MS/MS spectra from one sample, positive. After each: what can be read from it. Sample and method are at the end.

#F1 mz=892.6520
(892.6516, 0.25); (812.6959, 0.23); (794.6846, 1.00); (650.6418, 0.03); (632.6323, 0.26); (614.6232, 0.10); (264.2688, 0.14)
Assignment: Ion C48H94NO11S+, likely [M+H]+ of C48H93NO11S; structure open. RT = 7.1 min.
Peak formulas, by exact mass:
  892.6516 C48H94NO11S+ precursor
  812.6959 C48H94NO8+ (SO3 lost)
  794.6846 C48H92NO7+ (H2O4S lost)
  632.6323 C42H82NO2+
  614.6232 C42H80NO+
  264.2688 C18H34N+

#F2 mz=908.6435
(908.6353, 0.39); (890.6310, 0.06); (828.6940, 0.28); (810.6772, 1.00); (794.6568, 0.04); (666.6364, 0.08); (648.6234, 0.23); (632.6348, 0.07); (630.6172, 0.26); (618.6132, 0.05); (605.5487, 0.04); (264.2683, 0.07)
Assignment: Ion C48H94NO12S+, likely [M+H]+ of C48H93NO12S; structure open. RT = 7.1 min.
Peak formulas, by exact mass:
  828.6940 C48H94NO9+ (SO3 lost)
  810.6772 C48H92NO8+ (H2O4S lost)
  666.6364 C42H84NO4+
  632.6348 C42H82NO2+
  630.6172 C42H80NO2+
  264.2683 C18H34N+

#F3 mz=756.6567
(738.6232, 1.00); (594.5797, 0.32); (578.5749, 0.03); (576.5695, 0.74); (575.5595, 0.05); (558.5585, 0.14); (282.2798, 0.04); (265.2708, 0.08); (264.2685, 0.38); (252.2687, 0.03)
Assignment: No confident match or formula. RT = 7.1 min

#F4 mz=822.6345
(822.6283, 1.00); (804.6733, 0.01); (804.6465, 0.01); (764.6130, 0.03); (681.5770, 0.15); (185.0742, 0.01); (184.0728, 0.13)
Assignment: [M+H]+ of PC O-40:5, C48H88NO7P (rule-based lipid annotation). RT = 7.3 min.
Peak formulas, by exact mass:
  822.6283 C48H89NO7P+ precursor
  184.0728 C5H15NO4P+

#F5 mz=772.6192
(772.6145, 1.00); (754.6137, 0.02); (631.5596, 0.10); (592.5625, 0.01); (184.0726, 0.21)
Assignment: Lipid: PC O-36:2 (C44H86NO7P, [M+H]+). Only the total of carbons and double bonds is known. RT = 7.4 min.
Peak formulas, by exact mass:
  772.6145 C44H87NO7P+ precursor
  754.6137 C44H85NO6P+ (H2O lost)
  184.0726 C5H15NO4P+

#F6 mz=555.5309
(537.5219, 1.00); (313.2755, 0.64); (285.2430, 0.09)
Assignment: The ion is C35H71O4+. Likely class: Glycerolipids. RT = 7.4 min.
Peak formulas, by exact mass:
  537.5219 C35H69O3+ (H2O lost)
  313.2755 C19H37O3+
  285.2430 C17H33O3+

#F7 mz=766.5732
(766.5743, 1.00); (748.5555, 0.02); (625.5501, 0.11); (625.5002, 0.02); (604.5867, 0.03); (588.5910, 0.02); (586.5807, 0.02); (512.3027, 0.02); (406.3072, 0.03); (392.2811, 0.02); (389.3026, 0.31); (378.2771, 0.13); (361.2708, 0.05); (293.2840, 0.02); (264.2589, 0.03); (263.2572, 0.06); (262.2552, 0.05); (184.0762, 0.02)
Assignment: The ion is C44H81NO7P+. Likely class: Glycerophospholipids. RT = 7.4 min.
Peak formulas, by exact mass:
  766.5743 C44H81NO7P+ precursor
  406.3072 C21H45NO4P+
  392.2811 C23H38NO4+
  389.3026 C25H41O3+
  293.2840 C20H37O+
  184.0762 C12H10NO+

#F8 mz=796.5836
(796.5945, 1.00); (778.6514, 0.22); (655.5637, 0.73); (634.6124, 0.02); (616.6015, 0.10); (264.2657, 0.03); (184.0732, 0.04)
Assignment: The ion is C45H83NO8P+. Likely class: Glycerophospholipids. RT = 7.4 min.
Peak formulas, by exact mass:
  655.5637 C43H75O4+ (C2H8NO4P lost)
  616.6015 C41H78NO2+ (C4H5O6P lost)
  184.0732 C5H15NO4P+

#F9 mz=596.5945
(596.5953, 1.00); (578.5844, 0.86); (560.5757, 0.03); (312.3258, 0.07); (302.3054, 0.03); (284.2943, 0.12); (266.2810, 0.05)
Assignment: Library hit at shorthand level: Cer 38:0;O2 | C38H77NO3 | [M+H]+. Only the total of carbons and double bonds is known. RT = 7.5 min.
Peak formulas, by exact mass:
  596.5953 C38H78NO3+ precursor
  578.5844 C38H76NO2+ (H2O lost)
  560.5757 C38H74NO+ (2 H2O lost)
  312.3258 C20H42NO+
  302.3054 C18H40NO2+
  284.2943 C18H38NO+

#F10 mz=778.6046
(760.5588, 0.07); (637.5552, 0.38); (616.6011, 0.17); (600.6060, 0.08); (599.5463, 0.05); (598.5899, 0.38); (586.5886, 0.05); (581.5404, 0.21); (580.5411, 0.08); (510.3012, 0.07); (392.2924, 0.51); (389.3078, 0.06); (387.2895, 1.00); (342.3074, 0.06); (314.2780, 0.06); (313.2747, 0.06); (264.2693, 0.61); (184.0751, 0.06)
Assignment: The ion is C44H86NNaO6P+. Another ion of the same compound would help confirm this. RT = 7.6 min.
Peak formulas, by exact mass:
  580.5411 C38H71NNaO+ (C6H15O5P lost)
  387.2895 C25H39O3+
  313.2747 C19H37O3+
  264.2693 C18H34N+
  184.0751 C12H10NO+

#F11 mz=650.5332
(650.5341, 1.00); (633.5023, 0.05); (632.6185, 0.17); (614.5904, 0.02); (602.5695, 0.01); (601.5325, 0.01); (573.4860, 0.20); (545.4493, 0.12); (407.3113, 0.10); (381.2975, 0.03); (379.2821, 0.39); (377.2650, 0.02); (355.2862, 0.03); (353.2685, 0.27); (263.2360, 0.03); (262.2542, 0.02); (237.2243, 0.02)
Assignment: Ion C39H72NO6+, likely [M+NH4]+ of C39H68O6; structure open. Likely class: Glycerolipids. RT = 7.6 min.
Peak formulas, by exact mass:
  650.5341 C39H72NO6+ precursor
  573.4860 C37H65O4+ (C2H7NO2 lost)
  381.2975 C23H41O4+
  379.2821 C23H39O4+
  353.2685 C21H37O4+
  263.2360 C18H31O+
  262.2542 C18H32N+

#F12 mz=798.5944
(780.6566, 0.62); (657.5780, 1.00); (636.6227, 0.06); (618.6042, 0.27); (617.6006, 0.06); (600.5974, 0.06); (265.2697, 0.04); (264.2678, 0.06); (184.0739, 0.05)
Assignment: The ion is C45H85NO8P+. RT = 7.6 min.
Peak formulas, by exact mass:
  657.5780 C43H77O4+ (C2H8NO4P lost)
  264.2678 C18H34N+
  184.0739 C5H15NO4P+

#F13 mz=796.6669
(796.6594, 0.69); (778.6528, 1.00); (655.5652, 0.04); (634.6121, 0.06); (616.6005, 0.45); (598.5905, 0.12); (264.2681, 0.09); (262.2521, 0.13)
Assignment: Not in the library, but it fragments like HexCer 42:2;O2 offset by -14.0157 = -CH2. That gives C47H89NO8 ([M+H]+). The formula is firmer than the structure. RT = 7.7 min.
Peak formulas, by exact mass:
  796.6594 C47H90NO8+ precursor
  778.6528 C47H88NO7+ (H2O lost)
  598.5905 C41H76NO+ (C6H14O7 lost)
  262.2521 C18H32N+

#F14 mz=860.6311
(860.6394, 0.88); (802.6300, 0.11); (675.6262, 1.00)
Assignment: Fragments are those of a phosphatidylserine. Mass fits PS 41:1, C47H90NO10P, as [M+H]+. RT = 7.7 min.
Peak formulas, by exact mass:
  860.6394 C47H91NO10P+ precursor
  802.6300 C45H89NO8P+ (C2H2O2 lost)
  675.6262 C44H83O4+ (C3H8NO6P lost)

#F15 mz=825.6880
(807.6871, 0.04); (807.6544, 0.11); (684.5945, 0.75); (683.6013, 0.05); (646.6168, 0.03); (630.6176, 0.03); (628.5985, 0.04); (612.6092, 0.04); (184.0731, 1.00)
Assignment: Lipid SM 43:3;O2 (C48H93N2O6P, [M+H]+); chains and positions are not fixed. RT = 7.7 min.
Peak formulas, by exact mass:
  807.6544 C48H90NO6P+•
  184.0731 C5H15NO4P+

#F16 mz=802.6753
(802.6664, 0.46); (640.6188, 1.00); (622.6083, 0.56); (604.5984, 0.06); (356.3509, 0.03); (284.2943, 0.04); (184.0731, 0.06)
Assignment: The ion is C46H92NO9+. RT = 7.9 min.
Peak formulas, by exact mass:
  640.6188 C44H80O2+•
  622.6083 C44H78O+•
  604.5984 C40H78NO2+ (C6H14O7 lost)
  284.2943 C18H38NO+

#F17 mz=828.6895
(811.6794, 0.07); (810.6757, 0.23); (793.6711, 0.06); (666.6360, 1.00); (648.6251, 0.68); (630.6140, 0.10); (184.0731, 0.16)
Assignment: Ion C48H94NO9+, likely [M+H]+ of C48H93NO9; structure open. RT = 7.9 min.
Peak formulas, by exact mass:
  666.6360 C42H84NO4+ (C6H10O5 lost)
  648.6251 C42H82NO3+ (C6H12O6 lost)
  630.6140 C42H80NO2+ (C6H14O7 lost)
  184.0731 C9H12O4+•

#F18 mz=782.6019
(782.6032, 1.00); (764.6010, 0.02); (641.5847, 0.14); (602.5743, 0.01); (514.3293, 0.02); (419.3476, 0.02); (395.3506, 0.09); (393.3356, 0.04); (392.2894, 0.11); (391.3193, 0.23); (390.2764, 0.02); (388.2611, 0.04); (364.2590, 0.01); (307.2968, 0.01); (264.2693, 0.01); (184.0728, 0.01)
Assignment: Ion C45H85NO7P+, likely [M+H]+ of C45H84NO7P; structure open. Likely class: Glycerophospholipids. RT = 8.0 min.
Peak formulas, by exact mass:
  782.6032 C45H85NO7P+ precursor
  641.5847 C43H77O3+ (C2H8NO4P lost)
  514.3293 C27H49NO6P+
  395.3506 C25H47O3+
  393.3356 C25H45O3+
  392.2894 C24H40O4+•
  391.3193 C25H43O3+
  184.0728 C5H15NO4P+

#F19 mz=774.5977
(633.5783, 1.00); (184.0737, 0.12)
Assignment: The ion is C43H85NO8P+. RT = 8.0 min.
Peak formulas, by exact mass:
  633.5783 C41H77O4+ (C2H8NO4P lost)
  184.0737 C5H15NO4P+

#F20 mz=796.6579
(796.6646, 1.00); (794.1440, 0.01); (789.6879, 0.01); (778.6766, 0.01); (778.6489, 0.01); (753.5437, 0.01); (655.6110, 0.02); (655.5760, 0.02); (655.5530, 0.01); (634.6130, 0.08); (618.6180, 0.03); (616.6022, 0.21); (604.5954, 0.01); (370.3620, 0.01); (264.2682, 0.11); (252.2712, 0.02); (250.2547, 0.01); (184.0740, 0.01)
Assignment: Ion C47H90NO8+, likely [M+H]+ of C47H89NO8; structure open. RT = 8.0 min.
Peak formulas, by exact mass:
  796.6646 C47H90NO8+ precursor
  655.5530 C39H75O7+ (C8H15NO lost)
  634.6130 C41H80NO3+ (C6H10O5 lost)
  618.6180 C41H80NO2+ (C6H10O6 lost)
  616.6022 C41H78NO2+ (C6H12O6 lost)
  264.2682 C18H34N+

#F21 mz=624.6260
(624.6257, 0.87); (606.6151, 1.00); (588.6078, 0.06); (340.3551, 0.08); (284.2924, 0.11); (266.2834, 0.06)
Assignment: [M+H]+ of Cer 40:0;O2, C40H81NO3; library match, given at the level the spectrum supports. RT = 8.0 min.
Peak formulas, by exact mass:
  606.6151 C40H80NO2+ (H2O lost)
  588.6078 C40H78NO+ (2 H2O lost)
  340.3551 C22H46NO+
  266.2834 C18H36N+

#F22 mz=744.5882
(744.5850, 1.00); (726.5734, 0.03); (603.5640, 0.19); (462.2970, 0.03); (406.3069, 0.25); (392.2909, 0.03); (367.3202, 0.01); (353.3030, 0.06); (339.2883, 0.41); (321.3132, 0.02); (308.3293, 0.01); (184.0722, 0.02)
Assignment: The ion is C42H83NO7P+. RT = 8.0 min.
Peak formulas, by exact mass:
  744.5850 C42H83NO7P+ precursor
  462.2970 C23H45NO6P+
  406.3069 C21H45NO4P+
  392.2909 C20H43NO4P+
  353.3030 C22H41O3+
  339.2883 C21H39O3+
  321.3132 C22H41O+
  184.0722 C5H15NO4P+

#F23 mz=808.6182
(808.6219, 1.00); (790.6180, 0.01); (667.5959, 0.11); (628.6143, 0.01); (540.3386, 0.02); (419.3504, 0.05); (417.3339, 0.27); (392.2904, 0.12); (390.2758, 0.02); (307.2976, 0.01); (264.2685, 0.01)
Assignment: Ion C47H87NO7P+, likely [M+H]+ of C47H86NO7P; structure open. RT = 8.0 min.
Peak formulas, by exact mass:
  808.6219 C47H87NO7P+ precursor
  419.3504 C27H47O3+
  417.3339 C27H45O3+
  392.2904 C20H43NO4P+
  390.2758 C20H41NO4P+

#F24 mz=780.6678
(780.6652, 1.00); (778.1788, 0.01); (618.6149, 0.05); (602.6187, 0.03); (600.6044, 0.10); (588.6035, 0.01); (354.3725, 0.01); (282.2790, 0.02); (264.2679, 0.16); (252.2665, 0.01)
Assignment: Ion C47H90NO7+, likely [M+H-H2O]+ of C47H91NO8; structure open. RT = 8.1 min.
Peak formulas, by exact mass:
  780.6652 C47H90NO7+ precursor
  618.6149 C41H80NO2+ (C6H10O5 lost)
  600.6044 C41H78NO+ (C6H12O6 lost)
  588.6035 C40H78NO+ (C7H12O6 lost)
  354.3725 C23H48NO+
  282.2790 C18H36NO+
  264.2679 C18H34N+

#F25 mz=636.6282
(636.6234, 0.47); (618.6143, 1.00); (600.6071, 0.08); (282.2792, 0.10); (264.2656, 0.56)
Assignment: Ion C41H82NO3+, likely [M+H]+ of C41H81NO3; structure open. RT = 8.1 min.
Peak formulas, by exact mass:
  636.6234 C41H82NO3+ precursor
  618.6143 C41H80NO2+ (H2O lost)
  600.6071 C41H78NO+ (2 H2O lost)
  282.2792 C18H36NO+

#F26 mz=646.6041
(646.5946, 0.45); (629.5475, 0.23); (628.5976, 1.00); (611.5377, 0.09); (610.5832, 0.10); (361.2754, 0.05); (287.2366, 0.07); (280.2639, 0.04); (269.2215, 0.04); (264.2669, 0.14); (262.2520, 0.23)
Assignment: No confident match or formula. RT = 8.1 min

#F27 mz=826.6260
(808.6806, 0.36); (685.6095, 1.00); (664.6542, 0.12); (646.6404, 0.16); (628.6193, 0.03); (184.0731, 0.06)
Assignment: The ion is C47H89NO8P+. RT = 8.1 min.
Peak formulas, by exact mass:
  685.6095 C45H81O4+ (C2H8NO4P lost)
  184.0731 C5H15NO4P+

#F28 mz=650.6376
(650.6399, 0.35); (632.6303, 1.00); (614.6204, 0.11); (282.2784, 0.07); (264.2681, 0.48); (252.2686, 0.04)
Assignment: Ion C42H84NO3+, likely [M+H]+ of C42H83NO3; structure open. RT = 8.2 min.
Peak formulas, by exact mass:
  650.6399 C42H84NO3+ precursor
  632.6303 C42H82NO2+ (H2O lost)
  614.6204 C42H80NO+ (2 H2O lost)
  282.2784 C18H36NO+
  264.2681 C18H34N+
  252.2686 C17H34N+

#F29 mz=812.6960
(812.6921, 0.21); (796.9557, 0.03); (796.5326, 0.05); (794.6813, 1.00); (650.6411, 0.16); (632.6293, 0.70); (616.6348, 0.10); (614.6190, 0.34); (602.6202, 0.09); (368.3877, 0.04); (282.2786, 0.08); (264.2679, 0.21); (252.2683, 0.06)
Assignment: The ion is C48H94NO8+. RT = 8.3 min.
Peak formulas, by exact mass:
  812.6921 C48H94NO8+ precursor
  794.6813 C48H92NO7+ (H2O lost)
  650.6411 C42H84NO3+ (C6H10O5 lost)
  632.6293 C46H80+•
  616.6348 C42H82NO+ (C6H12O7 lost)
  614.6190 C42H80NO+ (C6H14O7 lost)
  602.6202 C41H80NO+
  368.3877 C24H50NO+
  282.2786 C18H36NO+
  264.2679 C18H34N+
  252.2683 C17H34N+

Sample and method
Species: Mus musculus
Health: control
Material: sciatic nerve
Genotype: db/m
Enos background: +/+
Project: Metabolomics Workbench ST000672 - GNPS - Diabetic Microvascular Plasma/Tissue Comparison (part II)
